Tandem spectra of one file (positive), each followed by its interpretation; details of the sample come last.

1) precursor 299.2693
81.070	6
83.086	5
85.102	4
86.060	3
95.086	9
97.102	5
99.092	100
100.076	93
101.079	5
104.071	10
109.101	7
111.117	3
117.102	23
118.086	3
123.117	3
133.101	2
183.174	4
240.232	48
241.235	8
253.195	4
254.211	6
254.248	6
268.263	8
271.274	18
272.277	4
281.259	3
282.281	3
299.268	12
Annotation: Ion C17H35N2O2+, likely [M+H]+ of C17H34N2O2; structure open. Estimated probability 0.92. Eluted at 308 s.
Annotated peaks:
m/z 81.070 C6H9+
m/z 83.086 C6H11+
m/z 95.086 C7H11+
m/z 97.102 C7H13+
m/z 99.092 C5H11N2+
m/z 100.076 C5H10NO+
m/z 104.071 C4H10NO2+
m/z 109.101 C8H13+
m/z 117.102 C5H13N2O+
m/z 240.232 C15H30NO+ loss of C2H5NO
m/z 254.211 C15H28NO2+ loss of C2H7N
m/z 254.248 C16H32NO+ loss of CH3NO
m/z 271.274 C16H35N2O+ loss of CO
m/z 299.268 C17H35N2O2+ precursor
Ranked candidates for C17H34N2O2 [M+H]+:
CCCCCCCCCCCC(=O)NCCCN(C)C=O (in silico) 8%
CCCCCCCCCCCC(=O)NCCCCNC=O (in silico) 3%
none of these 89%

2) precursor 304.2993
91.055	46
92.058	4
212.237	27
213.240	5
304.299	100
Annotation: Benzododecinium, CCCCCCCCCCCC[N+](C)(C)Cc1ccccc1 or a close isomer (C21H38N, [M]+). Class: Benzene and substituted derivatives. Estimated probability 0.97. Eluted at 314 s.
Annotated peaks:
m/z 91.055 C7H7+
m/z 212.237 C14H30N+ loss of C7H8
m/z 304.299 C21H38N+ precursor
Ranked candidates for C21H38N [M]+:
Benzododecinium, CCCCCCCCCCCC[N+](C)(C)Cc1ccccc1 97%
none of these 3%

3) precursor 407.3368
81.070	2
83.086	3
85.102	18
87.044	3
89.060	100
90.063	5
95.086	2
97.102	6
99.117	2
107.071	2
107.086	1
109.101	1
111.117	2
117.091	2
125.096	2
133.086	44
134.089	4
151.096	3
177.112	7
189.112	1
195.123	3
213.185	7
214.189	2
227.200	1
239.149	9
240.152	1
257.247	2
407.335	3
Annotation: Level 3: C22H46O6 | [M+H]+ | Laureth-5 or isomer | CCCCCCCCCCCCOCCOCCOCCOCCOCCO Branching and double-bond position are not determined by this spectrum. Compound class: Organic oxygen compounds / Organooxygen compounds. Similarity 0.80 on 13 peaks. Eluted at 316 s.
Annotated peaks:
m/z 85.102 C6H13+
m/z 97.102 C7H13+
m/z 99.117 C7H15+
m/z 111.117 C8H15+
m/z 117.091 C6H13O2+
m/z 151.096 C6H15O4+
m/z 195.123 C8H19O5+
m/z 239.149 C10H23O6+
m/z 407.335 C22H47O6+ precursor

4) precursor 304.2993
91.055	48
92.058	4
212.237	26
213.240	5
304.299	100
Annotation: Benzododecinium, CCCCCCCCCCCC[N+](C)(C)Cc1ccccc1 or a close isomer (C21H38N, [M]+). Class: Benzene and substituted derivatives. Estimated probability 0.97. Eluted at 319 s.
Annotated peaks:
m/z 91.055 C7H7+
m/z 212.237 C14H30N+ loss of C7H8
m/z 304.299 C21H38N+ precursor
Ranked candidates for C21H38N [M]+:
Benzododecinium, CCCCCCCCCCCC[N+](C)(C)Cc1ccccc1 97%
none of these 3%

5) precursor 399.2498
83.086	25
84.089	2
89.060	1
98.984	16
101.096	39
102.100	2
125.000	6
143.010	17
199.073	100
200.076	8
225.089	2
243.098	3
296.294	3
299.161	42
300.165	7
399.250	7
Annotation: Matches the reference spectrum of Tri(butoxyethyl)phosphate. Formula C18H39O7P, ion [M+H]+, structure O(CCCC)CCOP(=O)(OCCOCCCC)OCCOCCCC. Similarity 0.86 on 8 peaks. Eluted at 320 s.
Annotated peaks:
m/z 83.086 C6H11+
m/z 98.984 H4O4P+
m/z 101.096 C6H13O+
m/z 125.000 C2H6O4P+
m/z 143.010 C2H8O5P+
m/z 199.073 C6H16O5P+
m/z 225.089 C8H18O5P+
m/z 243.098 C8H20O6P+
m/z 299.161 C12H28O6P+
m/z 399.250 C18H40O7P+ precursor

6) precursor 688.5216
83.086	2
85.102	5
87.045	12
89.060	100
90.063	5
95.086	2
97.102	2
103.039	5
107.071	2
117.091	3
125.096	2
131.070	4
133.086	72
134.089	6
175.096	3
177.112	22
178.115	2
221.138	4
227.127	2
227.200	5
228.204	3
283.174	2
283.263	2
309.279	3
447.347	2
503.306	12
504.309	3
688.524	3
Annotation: Ion C34H74NO12+, likely [M+NH4]+ of C34H70O12; structure open. Class: Organooxygen compounds. Estimated probability 0.87. Eluted at 323 s.
Annotated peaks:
m/z 85.102 C6H13+
m/z 87.045 C4H7O2+
m/z 89.060 C4H9O2+
m/z 103.039 C4H7O3+
m/z 131.070 C6H11O3+
m/z 227.200 C14H27O2+
m/z 503.306 C22H47O12+
m/z 688.524 C34H74NO12+ precursor
Ranked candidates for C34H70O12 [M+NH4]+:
CCCCCCCCCCCCOCCOCCOCCOCCOCCOCCOCCOCCOCCOCCOCCO 36%
CCCCCCCCCCC(C)OCCOCCOCCOCCOCCOCCOCCOCCOCCOCCOCCO (in silico) 4%
none of these 60%

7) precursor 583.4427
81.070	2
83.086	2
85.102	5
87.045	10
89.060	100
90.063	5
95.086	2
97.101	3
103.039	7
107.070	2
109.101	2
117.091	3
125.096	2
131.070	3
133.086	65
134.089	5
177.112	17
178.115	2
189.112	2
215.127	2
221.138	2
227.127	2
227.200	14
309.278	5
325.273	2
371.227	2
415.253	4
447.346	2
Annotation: Polidocanol, CCCCCCCCCCCCOCCOCCOCCOCCOCCOCCOCCOCCOCCO or a close isomer (C30H62O10, [M+H]+). Class: Organooxygen compounds. Estimated probability 0.90. Eluted at 323 s.
Annotated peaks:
m/z 85.102 C6H13+
m/z 87.045 C4H7O2+
m/z 89.060 C4H9O2+
m/z 103.039 C4H7O3+
m/z 227.200 C14H27O2+
m/z 309.278 C20H37O2+
m/z 415.253 C18H39O10+
Ranked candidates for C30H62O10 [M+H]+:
Polidocanol, CCCCCCCCCCCCOCCOCCOCCOCCOCCOCCOCCOCCOCCO 90%
none of these 10%

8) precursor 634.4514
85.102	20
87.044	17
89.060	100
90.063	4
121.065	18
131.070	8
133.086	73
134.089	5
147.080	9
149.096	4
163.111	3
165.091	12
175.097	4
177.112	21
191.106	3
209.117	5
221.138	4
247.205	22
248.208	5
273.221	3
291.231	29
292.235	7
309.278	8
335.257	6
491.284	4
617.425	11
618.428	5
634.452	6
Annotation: [M+NH4]+ of Nonoxynol-9 (C33H60O10); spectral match. CCCCCCCCCc1ccc(OCCOCCOCCOCCOCCOCCOCCOCCOCCO)cc1. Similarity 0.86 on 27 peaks. Eluted at 325 s.
Annotated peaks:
m/z 85.102 C6H13+
m/z 87.044 C4H7O2+
m/z 89.060 C4H9O2+
m/z 121.065 C8H9O+
m/z 131.070 C6H11O3+
m/z 147.080 C10H11O+
m/z 149.096 C10H13O+
m/z 163.111 C11H15O+
m/z 165.091 C10H13O2+
m/z 175.097 C8H15O4+
m/z 191.106 C12H15O2+
m/z 209.117 C12H17O3+
m/z 221.138 C10H21O5+
m/z 247.205 C17H27O+
m/z 273.221 C19H29O+
m/z 291.231 C19H31O2+
m/z 335.257 C21H35O3+
m/z 491.284 C24H43O10+
m/z 617.425 C33H61O10+ loss of NH3
m/z 634.452 C33H64NO10+ precursor

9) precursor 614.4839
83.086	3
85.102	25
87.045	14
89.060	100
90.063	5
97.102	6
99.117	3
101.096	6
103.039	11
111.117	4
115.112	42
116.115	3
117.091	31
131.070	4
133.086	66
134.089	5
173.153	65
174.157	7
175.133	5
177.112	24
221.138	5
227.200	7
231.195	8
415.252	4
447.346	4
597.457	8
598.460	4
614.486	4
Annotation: Ion C31H68NO10+, likely [M+NH4]+ of C31H64O10; structure open. Class: Organooxygen compounds. Estimated probability 0.94. Eluted at 330 s.
Annotated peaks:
m/z 85.102 C6H13+
m/z 87.045 C4H7O2+
m/z 89.060 C4H9O2+
m/z 97.102 C7H13+
m/z 101.096 C6H13O+
m/z 103.039 C4H7O3+
m/z 111.117 C8H15+
m/z 115.112 C7H15O+
m/z 117.091 C6H13O2+
m/z 173.153 C10H21O2+
m/z 175.133 C9H19O3+
m/z 221.138 C10H21O5+
m/z 227.200 C14H27O2+
m/z 231.195 C13H27O3+
m/z 597.457 C31H65O10+ loss of NH3
m/z 614.486 C31H68NO10+ precursor
Ranked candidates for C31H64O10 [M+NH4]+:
CCCCOCC(C)OCC(C)OCC(C)OCC(C)OCC(C)OCC(C)OCC(C)OCC(C)OCC(C)O 43%
CCCCOC(C)COC(C)COC(C)COC(C)COC(C)COC(C)COC(C)COC(C)COC(C)CO 14%
none of these 43%

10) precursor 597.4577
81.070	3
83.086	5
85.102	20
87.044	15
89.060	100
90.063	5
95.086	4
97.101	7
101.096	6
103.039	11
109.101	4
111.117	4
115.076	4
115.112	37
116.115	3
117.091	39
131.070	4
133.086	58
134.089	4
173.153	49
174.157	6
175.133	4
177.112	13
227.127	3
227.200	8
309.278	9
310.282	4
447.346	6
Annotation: Composition C31H65O10+; not identified further. This ion alone may not settle the call. Estimated probability 0.90. Eluted at 330 s.
Annotated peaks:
m/z 83.086 C6H11+
m/z 85.102 C6H13+
m/z 87.044 C4H7O2+
m/z 89.060 C4H9O2+
m/z 97.101 C7H13+
m/z 101.096 C6H13O+
m/z 103.039 C4H7O3+
m/z 111.117 C8H15+
m/z 115.112 C7H15O+
m/z 117.091 C6H13O2+
m/z 131.070 C6H11O3+
m/z 173.153 C10H21O2+
m/z 175.133 C9H19O3+
m/z 227.200 C14H27O2+
m/z 309.278 C20H37O2+

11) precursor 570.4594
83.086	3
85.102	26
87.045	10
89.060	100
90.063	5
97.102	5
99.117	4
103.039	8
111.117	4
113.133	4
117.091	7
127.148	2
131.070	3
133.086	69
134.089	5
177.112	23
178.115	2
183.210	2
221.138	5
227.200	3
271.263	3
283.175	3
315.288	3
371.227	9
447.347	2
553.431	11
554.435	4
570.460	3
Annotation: Level 3: related to the [M+NH4]+ ion of Polidocanol, CCCCCCCCCCCCOCCOCCOCCOCCOCCOCCOCCOCCOCCO, with -CH2O (-30.0106 Da). Ion C29H64NO9+, neutral C29H60O9. The formula is firmer than the structure. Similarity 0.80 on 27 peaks. Eluted at 332 s.
Annotated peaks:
m/z 83.086 C6H11+
m/z 85.102 C6H13+
m/z 87.045 C4H7O2+
m/z 89.060 C4H9O2+
m/z 97.102 C7H13+
m/z 99.117 C7H15+
m/z 111.117 C8H15+
m/z 113.133 C8H17+
m/z 117.091 C6H13O2+
m/z 127.148 C9H19+
m/z 131.070 C6H11O3+
m/z 183.210 C13H27+
m/z 221.138 C10H21O5+
m/z 271.263 C17H35O2+
m/z 283.175 C12H27O7+
m/z 371.227 C16H35O9+
m/z 553.431 C29H61O9+ loss of NH3
m/z 570.460 C29H64NO9+ precursor

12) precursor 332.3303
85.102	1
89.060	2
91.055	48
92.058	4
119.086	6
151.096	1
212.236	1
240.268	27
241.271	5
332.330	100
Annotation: Composition C23H42N+; not identified further. Estimated probability 1.00. Eluted at 333 s.
Annotated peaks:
m/z 91.055 C7H7+
m/z 119.086 C9H11+
m/z 240.268 C16H34N+ loss of C7H8
m/z 332.330 C23H42N+ precursor

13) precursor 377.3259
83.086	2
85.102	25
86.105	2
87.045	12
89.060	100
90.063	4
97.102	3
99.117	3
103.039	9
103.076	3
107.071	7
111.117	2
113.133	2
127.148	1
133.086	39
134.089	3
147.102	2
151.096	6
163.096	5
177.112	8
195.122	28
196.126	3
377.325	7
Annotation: Ion C21H45O5+, likely [M+H]+ of C21H44O5; structure open. Class: Organooxygen compounds. Estimated probability 0.99. Eluted at 333 s.
Annotated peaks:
m/z 85.102 C6H13+
m/z 87.045 C4H7O2+
m/z 103.039 C4H7O3+
m/z 107.071 C4H11O3+
m/z 151.096 C6H15O4+
m/z 163.096 C7H15O4+
m/z 195.122 C8H19O5+
m/z 377.325 C21H45O5+ precursor
Ranked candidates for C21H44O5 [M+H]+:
2-[2-[2-(2-tridecoxyethoxy)ethoxy]ethoxy]ethanol, CCCCCCCCCCCCCOCCOCCOCCOCCO 43%
2-[2-[2-[2-(11-methyldodecoxy)ethoxy]ethoxy]ethoxy]ethanol, CC(C)CCCCCCCCCCOCCOCCOCCOCCO 5%
none of these 52%

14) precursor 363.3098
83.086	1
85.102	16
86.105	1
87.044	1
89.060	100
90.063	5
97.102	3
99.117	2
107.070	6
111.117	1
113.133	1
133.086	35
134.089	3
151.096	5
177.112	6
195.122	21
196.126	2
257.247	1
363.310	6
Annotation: Composition C20H43O5+; not identified further. Class: Organooxygen compounds. Estimated probability 1.00. Eluted at 334 s.
Annotated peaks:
m/z 85.102 C6H13+
m/z 107.070 C4H11O3+
m/z 151.096 C6H15O4+
m/z 195.122 C8H19O5+
m/z 363.310 C20H43O5+ precursor

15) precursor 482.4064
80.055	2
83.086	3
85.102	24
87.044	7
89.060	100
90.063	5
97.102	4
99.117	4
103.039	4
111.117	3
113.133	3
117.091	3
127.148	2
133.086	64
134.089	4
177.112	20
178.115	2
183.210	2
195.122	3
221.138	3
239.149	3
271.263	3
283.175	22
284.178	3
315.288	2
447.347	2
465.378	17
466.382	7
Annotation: Ion C25H56NO7+, likely [M+NH4]+ of C25H52O7; structure open. Estimated probability 0.99. Eluted at 334 s.
Annotated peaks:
m/z 85.102 C6H13+
m/z 87.044 C4H7O2+
m/z 103.039 C4H7O3+
m/z 283.175 C12H27O7+
m/z 465.378 C25H53O7+ loss of NH3
Ranked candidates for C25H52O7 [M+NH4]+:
CCCCCCCCCCCCCOCCOCCOCCOCCOCCOCCO 30%
CC(C)CCCCCCCCCCOCCOCCOCCOCCOCCOCCO 9%
none of these 61%

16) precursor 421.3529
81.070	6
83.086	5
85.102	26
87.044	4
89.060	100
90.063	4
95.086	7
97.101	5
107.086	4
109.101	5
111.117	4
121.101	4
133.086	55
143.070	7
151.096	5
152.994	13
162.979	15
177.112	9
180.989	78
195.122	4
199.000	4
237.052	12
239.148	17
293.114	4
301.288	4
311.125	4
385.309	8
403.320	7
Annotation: Ion C23H49O6+, likely [M+H]+ of C23H48O6; structure open. Class: Organooxygen compounds. Estimated probability 0.97. Eluted at 335 s.
Annotated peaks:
m/z 81.070 C6H9+
m/z 83.086 C6H11+
m/z 85.102 C6H13+
m/z 87.044 C4H7O2+
m/z 95.086 C7H11+
m/z 97.101 C7H13+
m/z 109.101 C8H13+
m/z 143.070 C7H11O3+
m/z 151.096 C6H15O4+
m/z 239.148 C10H23O6+
Ranked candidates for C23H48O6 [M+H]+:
2-[2-[2-[2-(2-tridecoxyethoxy)ethoxy]ethoxy]ethoxy]ethanol, CCCCCCCCCCCCCOCCOCCOCCOCCOCCO 30%
none of these 70%

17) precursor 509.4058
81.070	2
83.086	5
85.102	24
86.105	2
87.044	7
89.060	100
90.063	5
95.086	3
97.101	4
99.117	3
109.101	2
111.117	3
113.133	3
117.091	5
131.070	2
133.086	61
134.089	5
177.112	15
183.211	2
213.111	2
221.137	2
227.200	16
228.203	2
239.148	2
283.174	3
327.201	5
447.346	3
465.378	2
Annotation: Ion C27H57O8+, likely [M+H]+ of C27H56O8; structure open. Class: Organooxygen compounds. Estimated probability 0.99. Eluted at 335 s.
Annotated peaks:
m/z 83.086 C6H11+
m/z 85.102 C6H13+
m/z 87.044 C4H7O2+
m/z 117.091 C6H13O2+
m/z 227.200 C14H27O2+
m/z 327.201 C14H31O8+
Ranked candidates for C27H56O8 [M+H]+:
CCCCCCCCCCCCCOCCOCCOCCOCCOCCOCCOCCO 13%
CC(C)CCCCCCCCCCOCCOCCOCCOCCOCCOCCOCCO 9%
none of these 78%

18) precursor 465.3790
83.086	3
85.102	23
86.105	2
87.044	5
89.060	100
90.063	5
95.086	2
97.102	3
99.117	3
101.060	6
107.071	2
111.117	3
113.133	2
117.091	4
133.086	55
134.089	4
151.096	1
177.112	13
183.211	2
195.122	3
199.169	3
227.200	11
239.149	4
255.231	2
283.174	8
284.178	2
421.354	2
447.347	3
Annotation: Ion C25H53O7+, likely [M+H]+ of C25H52O7; structure open. Class: Organooxygen compounds. Estimated probability 0.99. Eluted at 335 s.
Annotated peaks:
m/z 85.102 C6H13+
m/z 87.044 C4H7O2+
m/z 101.060 C5H9O2+
m/z 227.200 C14H27O2+
m/z 283.174 C12H27O7+
Ranked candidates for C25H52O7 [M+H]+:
CCCCCCCCCCCCCOCCOCCOCCOCCOCCOCCO 30%
CC(C)CCCCCCCCCCOCCOCCOCCOCCOCCOCCO 5%
none of these 65%

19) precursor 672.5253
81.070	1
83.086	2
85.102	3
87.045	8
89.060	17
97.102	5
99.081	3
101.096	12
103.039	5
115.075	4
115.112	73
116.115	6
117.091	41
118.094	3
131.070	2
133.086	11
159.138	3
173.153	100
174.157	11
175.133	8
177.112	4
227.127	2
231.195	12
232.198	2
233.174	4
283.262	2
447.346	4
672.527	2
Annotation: Ion C34H74NO11+, likely [M+NH4]+ of C34H70O11; structure open. Class: Organooxygen compounds. Estimated probability 0.94. Eluted at 336 s.
Annotated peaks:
m/z 87.045 C4H7O2+
m/z 89.060 C4H9O2+
m/z 97.102 C7H13+
m/z 101.096 C6H13O+
m/z 103.039 C4H7O3+
m/z 115.075 C6H11O2+
m/z 115.112 C7H15O+
m/z 117.091 C6H13O2+
m/z 173.153 C10H21O2+
m/z 175.133 C9H19O3+
m/z 231.195 C13H27O3+
m/z 672.527 C34H74NO11+ precursor
Ranked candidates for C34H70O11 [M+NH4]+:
CCCCOC(C)COC(C)COC(C)COC(C)COC(C)COC(C)COC(C)COC(C)COC(C)COC(C)CO 15%
CCCCOCC(C)OCC(C)OCC(C)OCC(C)OCC(C)OCC(C)OCC(C)OCC(C)OCC(C)OCC(C)O (in silico) 12%
none of these 73%

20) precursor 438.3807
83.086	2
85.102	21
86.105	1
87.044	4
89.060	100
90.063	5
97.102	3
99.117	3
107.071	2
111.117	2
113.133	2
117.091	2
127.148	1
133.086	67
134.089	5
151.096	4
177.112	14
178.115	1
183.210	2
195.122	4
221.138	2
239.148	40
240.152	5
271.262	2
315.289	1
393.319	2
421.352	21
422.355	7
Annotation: Ion C23H52NO6+, likely [M+NH4]+ of C23H48O6; structure open. Estimated probability 0.99. Eluted at 337 s.
Annotated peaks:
m/z 85.102 C6H13+
m/z 151.096 C6H15O4+
m/z 195.122 C8H19O5+
m/z 239.148 C10H23O6+
m/z 421.352 C23H49O6+ loss of NH3
Ranked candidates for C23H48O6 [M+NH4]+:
2-[2-[2-[2-(2-tridecoxyethoxy)ethoxy]ethoxy]ethoxy]ethanol, CCCCCCCCCCCCCOCCOCCOCCOCCOCCO 30%
none of these 70%

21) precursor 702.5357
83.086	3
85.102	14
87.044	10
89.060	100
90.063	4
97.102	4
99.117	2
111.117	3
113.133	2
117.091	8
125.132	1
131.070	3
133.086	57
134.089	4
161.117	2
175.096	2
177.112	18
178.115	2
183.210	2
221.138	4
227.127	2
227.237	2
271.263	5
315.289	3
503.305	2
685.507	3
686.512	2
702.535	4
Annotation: Ion C35H76NO12+, likely [M+NH4]+ of C35H72O12; structure open. Estimated probability 0.92. Eluted at 338 s.
Annotated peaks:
m/z 85.102 C6H13+
m/z 87.044 C4H7O2+
m/z 89.060 C4H9O2+
m/z 97.102 C7H13+
m/z 117.091 C6H13O2+
m/z 221.138 C10H21O5+
m/z 271.263 C17H35O2+
m/z 702.535 C35H76NO12+ precursor
Ranked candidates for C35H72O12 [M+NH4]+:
CCCCCCCCCCCCCOCCOCCOCCOCCOCCOCCOCCOCCOCCOCCOCCO 30%
CC(C)CCCCCCCCCCOCCOCCOCCOCCOCCOCCOCCOCCOCCOCCOCCO 8%
none of these 62%

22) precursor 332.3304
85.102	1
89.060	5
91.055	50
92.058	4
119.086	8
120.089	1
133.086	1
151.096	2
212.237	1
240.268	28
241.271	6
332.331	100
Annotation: Benzyl-dimethyl-tetradecylammonium, CCCCCCCCCCCCCC[N+](C)(C)Cc1ccccc1 or a close isomer (C23H42N, [M]+). Class: Benzene and substituted derivatives. Estimated probability 0.94. Eluted at 338 s.
Annotated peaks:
m/z 91.055 C7H7+
m/z 119.086 C9H11+
m/z 240.268 C16H34N+ loss of C7H8
m/z 332.331 C23H42N+ precursor
Ranked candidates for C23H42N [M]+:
Benzyl-dimethyl-tetradecylammonium, CCCCCCCCCCCCCC[N+](C)(C)Cc1ccccc1 94%
none of these 6%

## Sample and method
Source given for the study: environmental samples
MS platform: Q Exactive
Study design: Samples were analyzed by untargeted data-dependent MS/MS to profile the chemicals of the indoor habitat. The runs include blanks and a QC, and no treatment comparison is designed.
Material: surface swab
Setting: roommates apartment
Extract: 50% ethanol swab
Title: MS Human Habitat Group 4
MassIVE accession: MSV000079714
